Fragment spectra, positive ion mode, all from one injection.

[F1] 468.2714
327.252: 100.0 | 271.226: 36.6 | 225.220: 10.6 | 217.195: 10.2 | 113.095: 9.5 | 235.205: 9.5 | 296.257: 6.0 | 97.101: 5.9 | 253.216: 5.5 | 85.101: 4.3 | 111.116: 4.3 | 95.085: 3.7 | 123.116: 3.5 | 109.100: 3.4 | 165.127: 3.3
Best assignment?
The ion is C21H43NO8P+. Likely class: Glycerophospholipids. Retention time: 7.4 min.
Peak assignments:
- 327.252 = C19H35O4+
- 296.257 = C18H34NO2+
- 271.226 = C16H31O3+
- 253.216 = C16H29O2+
- 235.205 = C16H27O+
- 225.220 = C15H29O+
- 217.195 = C16H25+
- 113.095 = C7H13O+
- 111.116 = C8H15+
- 97.101 = C7H13+
- 85.101 = C6H13+

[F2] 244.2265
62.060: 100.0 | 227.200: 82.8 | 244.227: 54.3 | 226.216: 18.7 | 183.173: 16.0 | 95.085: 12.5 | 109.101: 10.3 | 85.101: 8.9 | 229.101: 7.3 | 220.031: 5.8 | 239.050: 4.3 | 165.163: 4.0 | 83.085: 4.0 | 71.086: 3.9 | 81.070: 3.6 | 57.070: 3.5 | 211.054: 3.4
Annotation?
Neutral formula C14H29NO2 ([M+H]+); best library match N-lauroylethanolamine, SMILES CCCCCCCCCCCC(=O)NCCO. Chain isomers are possible. Class: Organic nitrogen compounds > Organonitrogen compounds. Retention time: 8.8 min.
Peak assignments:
- 244.227 = C14H30NO2+ (precursor)
- 227.200 = C14H27O2+ loss of NH3
- 226.216 = C14H28NO+ loss of H2O
- 183.173 = C12H23O+ loss of C2H7NO
- 109.101 = C8H13+
- 95.085 = C7H11+
- 85.101 = C6H13+
- 83.085 = C6H11+
- 81.070 = C6H9+
- 71.086 = C5H11+
- 62.060 = C2H8NO+
- 57.070 = C4H9+

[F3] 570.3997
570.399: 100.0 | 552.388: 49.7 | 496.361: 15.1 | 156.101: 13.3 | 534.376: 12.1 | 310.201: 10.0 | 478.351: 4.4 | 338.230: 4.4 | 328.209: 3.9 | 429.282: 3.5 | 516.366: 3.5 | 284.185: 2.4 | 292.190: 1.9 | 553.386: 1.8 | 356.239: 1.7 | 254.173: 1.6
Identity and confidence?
C31H56NO8+; most likely C31H55NO8 as [M+H]+. No structure assigned. Retention time: 6.9 min.
Peak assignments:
- 570.399 = C31H56NO8+ (precursor)
- 552.388 = C31H54NO7+ loss of H2O
- 534.376 = C31H52NO6+ loss of 2 H2O
- 516.366 = C31H50NO5+ loss of 3 H2O
- 496.361 = C28H50NO6+ loss of C3H6O2
- 478.351 = C28H48NO5+ loss of C3H8O3
- 429.282 = C23H41O7+
- 338.230 = C19H32NO4+
- 328.209 = C17H30NO5+
- 310.201 = C17H28NO4+
- 284.185 = C15H26NO4+
- 156.101 = C8H14NO2+

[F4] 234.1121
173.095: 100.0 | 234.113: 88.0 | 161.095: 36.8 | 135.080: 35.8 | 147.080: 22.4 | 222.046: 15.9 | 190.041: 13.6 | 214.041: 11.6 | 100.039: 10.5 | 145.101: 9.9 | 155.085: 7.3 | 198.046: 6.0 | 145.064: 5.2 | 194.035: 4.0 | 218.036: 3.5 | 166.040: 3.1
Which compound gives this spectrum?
No annotation. Retention time: 7.0 min.

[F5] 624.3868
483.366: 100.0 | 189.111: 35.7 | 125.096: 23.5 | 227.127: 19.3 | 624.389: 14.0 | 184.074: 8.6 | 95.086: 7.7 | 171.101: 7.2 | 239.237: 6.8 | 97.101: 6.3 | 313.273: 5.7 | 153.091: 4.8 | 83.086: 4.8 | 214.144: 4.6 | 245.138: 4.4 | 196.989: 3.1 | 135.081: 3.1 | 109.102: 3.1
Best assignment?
The ion is C30H59NO10P+. Likely class: Glycerophospholipids. Retention time: 9.8 min.
Peak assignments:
- 624.389 = C30H59NO10P+ (precursor)
- 483.366 = C28H51O6+
- 313.273 = C19H37O3+
- 245.138 = C12H21O5+
- 239.237 = C16H31O+
- 227.127 = C12H19O4+
- 189.111 = C9H17O4+
- 171.101 = C9H15O3+
- 153.091 = C9H13O2+
- 125.096 = C8H13O+
- 97.101 = C7H13+
- 95.086 = C7H11+
- 83.086 = C6H11+

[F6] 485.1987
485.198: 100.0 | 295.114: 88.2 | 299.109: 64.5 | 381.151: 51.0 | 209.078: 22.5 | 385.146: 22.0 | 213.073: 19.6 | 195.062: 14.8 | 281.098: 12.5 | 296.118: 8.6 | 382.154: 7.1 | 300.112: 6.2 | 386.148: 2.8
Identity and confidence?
C21H34NaO11+; most likely C21H34O11 as [M+Na]+. No structure assigned. Likely class: Carboxylic acids and derivatives. Retention time: 7.5 min.
Candidates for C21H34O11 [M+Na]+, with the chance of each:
- 0.23 COC(=O)CC(C)OC(=O)CC(C)OC(=O)CC(C)OC(=O)CC(C)OC(=O)CC(C)O (in silico)
- 0.77 something else
Peak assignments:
- 485.198 = C21H34NaO11+ (precursor)
- 385.146 = C16H26NaO9+
- 381.151 = C17H26NaO8+
- 299.109 = C12H20NaO7+
- 295.114 = C13H20NaO6+
- 281.098 = C12H18NaO6+
- 213.073 = C8H14NaO5+
- 209.078 = C9H14NaO4+
- 195.062 = C8H12NaO4+

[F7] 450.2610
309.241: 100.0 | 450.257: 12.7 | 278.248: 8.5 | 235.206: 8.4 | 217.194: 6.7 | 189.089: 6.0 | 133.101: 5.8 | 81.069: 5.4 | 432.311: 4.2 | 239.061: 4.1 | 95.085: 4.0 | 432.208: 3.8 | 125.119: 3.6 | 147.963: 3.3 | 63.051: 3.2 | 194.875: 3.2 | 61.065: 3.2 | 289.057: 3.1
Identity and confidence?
LPE 16:2, C21H40NO7P, [M+H]+; lysophosphatidylethanolamine by its class-specific fragments. Retention time: 8.0 min.
Peak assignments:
- 450.257 = C21H41NO7P+ (precursor)
- 309.241 = C19H33O3+
- 235.206 = C16H27O+
- 217.194 = C16H25+
- 189.089 = C12H13O2+
- 133.101 = C10H13+
- 81.069 = C6H9+

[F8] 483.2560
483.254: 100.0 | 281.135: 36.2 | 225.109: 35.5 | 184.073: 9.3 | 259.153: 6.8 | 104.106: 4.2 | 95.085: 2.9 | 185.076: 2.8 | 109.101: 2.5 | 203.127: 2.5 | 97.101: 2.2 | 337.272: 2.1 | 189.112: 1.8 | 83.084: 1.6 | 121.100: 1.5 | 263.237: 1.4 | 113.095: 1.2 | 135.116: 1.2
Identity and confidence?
C23H40NaO9+; most likely C23H40O9 as [M+Na]+. No structure assigned. Likely class: Glycerolipids. Retention time: 9.0 min.
Peak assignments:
- 483.254 = C23H40NaO9+ (precursor)
- 337.272 = C21H37O3+
- 281.135 = C13H22NaO5+
- 259.153 = C13H23O5+
- 225.109 = C10H18NaO4+
- 203.127 = C10H19O4+
- 189.112 = C9H17O4+
- 184.073 = C9H12O4+•
- 121.100 = C9H13+
- 109.101 = C8H13+
- 97.101 = C7H13+
- 95.085 = C7H11+
- 83.084 = C6H11+

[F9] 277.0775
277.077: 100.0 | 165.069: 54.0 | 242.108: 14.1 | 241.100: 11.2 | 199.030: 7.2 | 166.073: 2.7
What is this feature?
The ion is C19H14Cl+. Likely class: Triphenyl compounds. Retention time: 6.7 min.
Peak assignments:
- 277.077 = C19H14Cl+ (precursor)
- 242.108 = C19H14+•
- 241.100 = C19H13+ loss of HCl
- 199.030 = C13H8Cl+ loss of C6H6
- 165.069 = C13H9+

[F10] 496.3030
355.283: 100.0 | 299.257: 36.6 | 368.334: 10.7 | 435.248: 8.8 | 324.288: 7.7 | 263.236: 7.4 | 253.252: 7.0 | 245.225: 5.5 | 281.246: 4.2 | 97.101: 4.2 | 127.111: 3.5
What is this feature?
The ion is C23H47NO8P+. Likely class: Glycerophospholipids. Retention time: 8.4 min.
Peak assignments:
- 435.248 = C21H40O7P+ loss of C2H7NO
- 355.283 = C21H39O4+
- 324.288 = C20H38NO2+
- 299.257 = C18H35O3+
- 281.246 = C18H33O2+
- 263.236 = C18H31O+
- 253.252 = C17H33O+
- 245.225 = C18H29+
- 97.101 = C7H13+

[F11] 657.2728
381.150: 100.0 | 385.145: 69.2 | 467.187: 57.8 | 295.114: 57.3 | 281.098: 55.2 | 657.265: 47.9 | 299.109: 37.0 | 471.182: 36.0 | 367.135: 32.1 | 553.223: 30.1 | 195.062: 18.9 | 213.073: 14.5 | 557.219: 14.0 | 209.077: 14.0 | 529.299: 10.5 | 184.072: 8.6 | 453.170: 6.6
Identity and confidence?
C29H46NaO15+; most likely C29H46O15 as [M+Na]+. No structure assigned. Likely class: Carboxylic acids and derivatives. Retention time: 8.6 min.
Candidates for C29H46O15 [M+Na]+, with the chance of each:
- 0.18 COC(=O)CC(C)OC(=O)CC(C)OC(=O)CC(C)OC(=O)CC(C)OC(=O)CC(C)OC(=O)CC(C)OC(=O)CC(C)O (in silico)
- 0.82 something else
Peak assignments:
- 657.265 = C29H46NaO15+ (precursor)
- 557.219 = C24H38NaO13+
- 553.223 = C25H38NaO12+
- 529.299 = C27H45O10+
- 471.182 = C20H32NaO11+
- 467.187 = C21H32NaO10+
- 453.170 = C20H30NaO10+
- 385.145 = C16H26NaO9+
- 381.150 = C17H26NaO8+
- 367.135 = C16H24NaO8+
- 299.109 = C12H20NaO7+
- 295.114 = C13H20NaO6+
- 281.098 = C12H18NaO6+
- 213.073 = C8H14NaO5+
- 209.077 = C9H14NaO4+
- 195.062 = C8H12NaO4+

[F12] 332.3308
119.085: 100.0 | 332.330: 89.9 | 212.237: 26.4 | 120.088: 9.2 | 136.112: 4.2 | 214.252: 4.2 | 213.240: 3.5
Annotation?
The ion is C23H42N+. Likely class: Benzene and substituted derivatives. Retention time: 9.1 min.
Peak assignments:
- 332.330 = C23H42N+ (precursor)
- 214.252 = C14H32N+
- 212.237 = C14H30N+
- 136.112 = C9H14N+
- 119.085 = C9H11+

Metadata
Source given for the study: environmental samples
MS platform: LTQ Orbitrap Elite
Run details: method: LC-MS/MS positive mode, LTQ Orbitrap Elite; material: seawater or river water; setting: pier ocean water; latitude and longitude as deposited: 32.87 N, 117.26 W; extract: PPL solid-phase extraction
Study: IB2020 Ocean-Air transport Non-targted MS/MS pos mode (partial)
